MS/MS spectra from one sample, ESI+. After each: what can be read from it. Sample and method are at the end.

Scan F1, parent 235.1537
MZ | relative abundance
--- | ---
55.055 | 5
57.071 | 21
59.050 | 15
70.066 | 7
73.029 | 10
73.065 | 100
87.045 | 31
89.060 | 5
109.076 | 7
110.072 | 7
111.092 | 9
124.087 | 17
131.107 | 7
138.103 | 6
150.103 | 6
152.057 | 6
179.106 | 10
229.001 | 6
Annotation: Ion formula C11H23O5+; adduct and structure open. Estimated probability 1.00. tR 4.0 min.
Peak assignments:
  55.055 C4H7+ (C7H16O5 lost)
  57.071 C4H9+ (C7H14O5 lost)
  59.050 C3H7O+ (C8H16O4 lost)
  73.029 C3H5O2+ (C8H18O3 lost)
  73.065 C4H9O+ (C7H14O4 lost)
  87.045 C4H7O2+ (C7H16O3 lost)
  89.060 C4H9O2+ (C7H14O3 lost)
  131.107 C7H15O2+ (C4H8O3 lost)

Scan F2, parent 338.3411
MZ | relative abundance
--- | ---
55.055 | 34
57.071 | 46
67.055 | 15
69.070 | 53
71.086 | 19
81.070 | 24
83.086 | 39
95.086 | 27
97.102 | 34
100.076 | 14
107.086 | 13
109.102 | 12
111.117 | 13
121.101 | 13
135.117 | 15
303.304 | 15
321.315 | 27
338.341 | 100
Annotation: [M+H]+ of FA 22:1 amide, C22H43NO; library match, given at the level the spectrum supports. Belongs to fatty acid amide. tR 4.0 min.
Peak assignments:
  55.055 C4H7+
  57.071 C4H9+
  67.055 C5H7+
  69.070 C5H9+
  71.086 C5H11+
  81.070 C6H9+
  83.086 C6H11+
  95.086 C7H11+
  97.102 C7H13+
  100.076 C5H10NO+
  107.086 C8H11+
  109.102 C8H13+
  111.117 C8H15+
  121.101 C9H13+
  135.117 C10H15+
  303.304 C22H39+ (H2O + NH3 lost)
  321.315 C22H41O+ (NH3 lost)
  338.341 precursor

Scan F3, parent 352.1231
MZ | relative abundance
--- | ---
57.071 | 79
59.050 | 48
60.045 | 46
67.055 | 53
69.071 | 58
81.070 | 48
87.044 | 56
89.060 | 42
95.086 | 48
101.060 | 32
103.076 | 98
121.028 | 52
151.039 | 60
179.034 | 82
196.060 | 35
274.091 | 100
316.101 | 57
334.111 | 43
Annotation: Ion formula C13H22NO10+; adduct and structure open. Likely class: Organooxygen compounds. Estimated probability 0.99. tR 4.0 min.
Peak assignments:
  57.071 C4H9+
  59.050 C3H7O+
  60.045 C2H6NO+
  67.055 C5H7+
  69.071 C5H9+
  81.070 C6H9+
  87.044 C4H7O2+
  89.060 C4H9O2+
  95.086 C7H11+
  101.060 C5H9O2+
  103.076 C5H11O2+
  121.028 C7H5O2+
  151.039 C8H7O3+
  179.034 C9H7O4+ (C4H15NO6 lost)
  274.091 C11H16NO7+ (C2H6O3 lost)

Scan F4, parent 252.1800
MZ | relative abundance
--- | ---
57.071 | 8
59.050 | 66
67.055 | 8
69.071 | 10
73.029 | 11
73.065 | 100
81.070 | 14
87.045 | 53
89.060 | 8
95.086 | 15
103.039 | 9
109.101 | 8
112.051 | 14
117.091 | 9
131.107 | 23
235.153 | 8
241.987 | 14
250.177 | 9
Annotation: Likely formula C11H22O5 ([M+NH4]+, ion C11H26NO5+). Estimated probability 0.98. tR 4.2 min.
Peak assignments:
  57.071 C4H9+ (C7H17NO5 lost)
  59.050 C3H7O+ (C8H19NO4 lost)
  67.055 C5H7+ (C6H19NO5 lost)
  69.071 C5H9+ (C6H17NO5 lost)
  73.029 C3H5O2+ (C8H21NO3 lost)
  73.065 C4H9O+ (C7H17NO4 lost)
  81.070 C6H9+ (C5H17NO5 lost)
  87.045 C4H7O2+ (C7H19NO3 lost)
  89.060 C4H9O2+ (C7H17NO3 lost)
  95.086 C7H11+ (C4H15NO5 lost)
  103.039 C4H7O3+ (C7H19NO2 lost)
  109.101 C8H13+ (C3H13NO5 lost)
  117.091 C6H13O2+ (C5H13NO3 lost)
  131.107 C7H15O2+ (C4H11NO3 lost)

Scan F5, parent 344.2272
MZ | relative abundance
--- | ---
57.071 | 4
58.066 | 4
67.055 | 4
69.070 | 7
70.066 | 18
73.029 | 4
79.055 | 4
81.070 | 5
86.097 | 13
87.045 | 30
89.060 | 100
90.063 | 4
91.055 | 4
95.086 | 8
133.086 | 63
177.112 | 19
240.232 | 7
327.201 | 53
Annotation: [M+NH4]+ of C14H30O8: heptaethylene glycol, OCCOCCOCCOCCOCCOCCOCCO, or an isomer much like it. Likely class: Organooxygen compounds. Estimated probability 0.93. tR 4.2 min.
Peak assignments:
  57.071 C4H9+
  69.070 C5H9+
  81.070 C6H9+
  87.045 C4H7O2+
  89.060 C4H9O2+
  95.086 C7H11+
  133.086 C6H13O3+
  177.112 C8H17O4+ (C6H17NO4 lost)
  327.201 C14H31O8+ (NH3 lost)
Candidates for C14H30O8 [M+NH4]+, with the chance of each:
  heptaethylene glycol, OCCOCCOCCOCCOCCOCCOCCO (46%)
  other (54%)

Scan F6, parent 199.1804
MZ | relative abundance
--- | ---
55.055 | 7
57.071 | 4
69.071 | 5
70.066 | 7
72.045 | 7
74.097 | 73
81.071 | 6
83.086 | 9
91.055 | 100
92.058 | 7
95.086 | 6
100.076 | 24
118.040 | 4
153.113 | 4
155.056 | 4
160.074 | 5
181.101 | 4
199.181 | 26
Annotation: Ion formula C11H23N2O+; adduct and structure open. Another ion of the same compound would help confirm this. Estimated probability 0.91. tR 4.1 min.
Peak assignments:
  55.055 C4H7+ (C7H16N2O lost)
  57.071 C4H9+ (C7H14N2O lost)
  69.071 C5H9+ (C6H14N2O lost)
  70.066 C4H8N+ (C7H15NO lost)
  72.045 C3H6NO+ (C8H17N lost)
  74.097 C4H12N+ (C7H11NO lost)
  81.071 C6H9+ (C5H14N2O lost)
  83.086 C6H11+ (C5H12N2O lost)
  91.055 C7H7+ (C4H16N2O lost)
  95.086 C7H11+ (C4H12N2O lost)
  100.076 C5H10NO+ (C6H13N lost)
  199.181 precursor

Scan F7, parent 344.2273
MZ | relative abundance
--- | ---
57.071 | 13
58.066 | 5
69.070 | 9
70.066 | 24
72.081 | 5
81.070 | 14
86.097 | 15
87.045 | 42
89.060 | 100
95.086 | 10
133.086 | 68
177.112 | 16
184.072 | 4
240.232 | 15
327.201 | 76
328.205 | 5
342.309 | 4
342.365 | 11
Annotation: Ion formula C14H34NO8+; adduct and structure open. Likely class: Organooxygen compounds. Estimated probability 0.99. tR 4.0 min.
Peak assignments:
  57.071 C4H9+
  69.070 C5H9+
  81.070 C6H9+
  87.045 C4H7O2+
  89.060 C4H9O2+
  95.086 C7H11+
  133.086 C6H13O3+
  177.112 C8H17O4+ (C6H17NO4 lost)
  327.201 C14H31O8+ (NH3 lost)

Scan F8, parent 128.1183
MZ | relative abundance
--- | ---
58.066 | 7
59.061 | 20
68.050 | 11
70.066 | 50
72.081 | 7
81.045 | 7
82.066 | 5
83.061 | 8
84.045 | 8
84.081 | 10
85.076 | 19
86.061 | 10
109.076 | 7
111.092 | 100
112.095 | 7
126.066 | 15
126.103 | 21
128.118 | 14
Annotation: Ion formula C6H14N3+; adduct and structure open. Estimated probability 0.99. tR 4.0 min.
Peak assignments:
  58.066 C3H8N+ (C3H6N2 lost)
  59.061 C2H7N2+ (C4H7N lost)
  68.050 C4H6N+ (C2H8N2 lost)
  70.066 C4H8N+ (C2H6N2 lost)
  72.081 C4H10N+ (C2H4N2 lost)
  82.066 C5H8N+ (CH6N2 lost)
  83.061 C4H7N2+ (C2H7N lost)
  84.081 C5H10N+ (CH4N2 lost)
  85.076 C4H9N2+ (C2H5N lost)
  111.092 C6H11N2+ (NH3 lost)
  128.118 precursor

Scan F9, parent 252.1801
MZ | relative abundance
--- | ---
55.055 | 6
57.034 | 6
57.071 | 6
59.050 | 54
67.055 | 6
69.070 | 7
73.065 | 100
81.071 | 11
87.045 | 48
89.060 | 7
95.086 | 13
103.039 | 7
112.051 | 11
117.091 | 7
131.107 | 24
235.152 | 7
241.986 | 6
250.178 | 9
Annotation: Likely formula C11H22O5 ([M+NH4]+, ion C11H26NO5+). Estimated probability 0.98. tR 4.0 min.
Peak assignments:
  55.055 C4H7+ (C7H19NO5 lost)
  57.034 C3H5O+ (C8H21NO4 lost)
  57.071 C4H9+ (C7H17NO5 lost)
  59.050 C3H7O+ (C8H19NO4 lost)
  67.055 C5H7+ (C6H19NO5 lost)
  69.070 C5H9+ (C6H17NO5 lost)
  73.065 C4H9O+ (C7H17NO4 lost)
  81.071 C6H9+ (C5H17NO5 lost)
  87.045 C4H7O2+ (C7H19NO3 lost)
  89.060 C4H9O2+ (C7H17NO3 lost)
  95.086 C7H11+ (C4H15NO5 lost)
  103.039 C4H7O3+ (C7H19NO2 lost)
  117.091 C6H13O2+ (C5H13NO3 lost)
  131.107 C7H15O2+ (C4H11NO3 lost)

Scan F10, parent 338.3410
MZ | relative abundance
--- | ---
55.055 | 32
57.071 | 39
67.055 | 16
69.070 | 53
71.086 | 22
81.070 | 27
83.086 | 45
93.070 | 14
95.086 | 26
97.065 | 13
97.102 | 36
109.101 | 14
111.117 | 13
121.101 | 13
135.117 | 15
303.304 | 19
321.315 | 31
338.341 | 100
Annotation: [M+H]+ of FA 22:1 amide, C22H43NO; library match, given at the level the spectrum supports. (fatty acid amide). tR 4.1 min.
Peak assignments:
  55.055 C4H7+
  57.071 C4H9+
  67.055 C5H7+
  69.070 C5H9+
  71.086 C5H11+
  81.070 C6H9+
  83.086 C6H11+
  93.070 C7H9+
  95.086 C7H11+
  97.065 C6H9O+
  97.102 C7H13+
  109.101 C8H13+
  111.117 C8H15+
  121.101 C9H13+
  135.117 C10H15+
  303.304 C22H39+ (H2O + NH3 lost)
  321.315 C22H41O+ (NH3 lost)
  338.341 precursor

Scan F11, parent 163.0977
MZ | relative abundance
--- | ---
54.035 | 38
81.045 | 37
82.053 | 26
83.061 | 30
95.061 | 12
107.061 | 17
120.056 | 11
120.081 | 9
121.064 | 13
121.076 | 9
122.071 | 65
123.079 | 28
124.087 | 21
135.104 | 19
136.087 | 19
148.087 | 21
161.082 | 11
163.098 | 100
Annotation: Ion formula C8H11N4+; adduct and structure open. Estimated probability 0.99. tR 4.1 min.
Peak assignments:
  54.035 C3H4N+ (C5H7N3 lost)
  81.045 C4H5N2+ (C4H6N2 lost)
  83.061 C4H7N2+ (C4H4N2 lost)
  95.061 C5H7N2+ (C3H4N2 lost)
  107.061 C6H7N2+ (C2H4N2 lost)
  120.056 C6H6N3+ (C2H5N lost)
  121.064 C6H7N3+•
  121.076 C7H9N2+ (CH2N2 lost)
  122.071 C6H8N3+ (C2H3N lost)
  123.079 C6H9N3+•
  124.087 C6H10N3+ (C2HN lost)
  136.087 C7H10N3+ (HCN lost)
  163.098 precursor

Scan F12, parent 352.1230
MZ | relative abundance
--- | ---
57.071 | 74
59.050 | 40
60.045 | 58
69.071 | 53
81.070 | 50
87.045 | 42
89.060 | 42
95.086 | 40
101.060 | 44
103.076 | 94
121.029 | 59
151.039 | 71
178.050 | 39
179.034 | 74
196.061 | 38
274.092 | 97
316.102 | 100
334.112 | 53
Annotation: Ion formula C13H22NO10+; adduct and structure open. Likely class: Organooxygen compounds. Estimated probability 0.99. tR 4.2 min.
Peak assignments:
  57.071 C4H9+
  59.050 C3H7O+
  60.045 C2H6NO+
  69.071 C5H9+
  81.070 C6H9+
  87.045 C4H7O2+
  89.060 C4H9O2+
  95.086 C7H11+
  101.060 C5H9O2+
  103.076 C5H11O2+
  121.029 C7H5O2+
  151.039 C8H7O3+
  178.050 C9H8NO3+ (C4H14O7 lost)
  179.034 C9H7O4+ (C4H15NO6 lost)
  274.092 C11H16NO7+ (C2H6O3 lost)
  316.102 C13H18NO8+ (2 H2O lost)
  334.112 C13H20NO9+ (H2O lost)

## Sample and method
Instrument: Q Exactive
Sample: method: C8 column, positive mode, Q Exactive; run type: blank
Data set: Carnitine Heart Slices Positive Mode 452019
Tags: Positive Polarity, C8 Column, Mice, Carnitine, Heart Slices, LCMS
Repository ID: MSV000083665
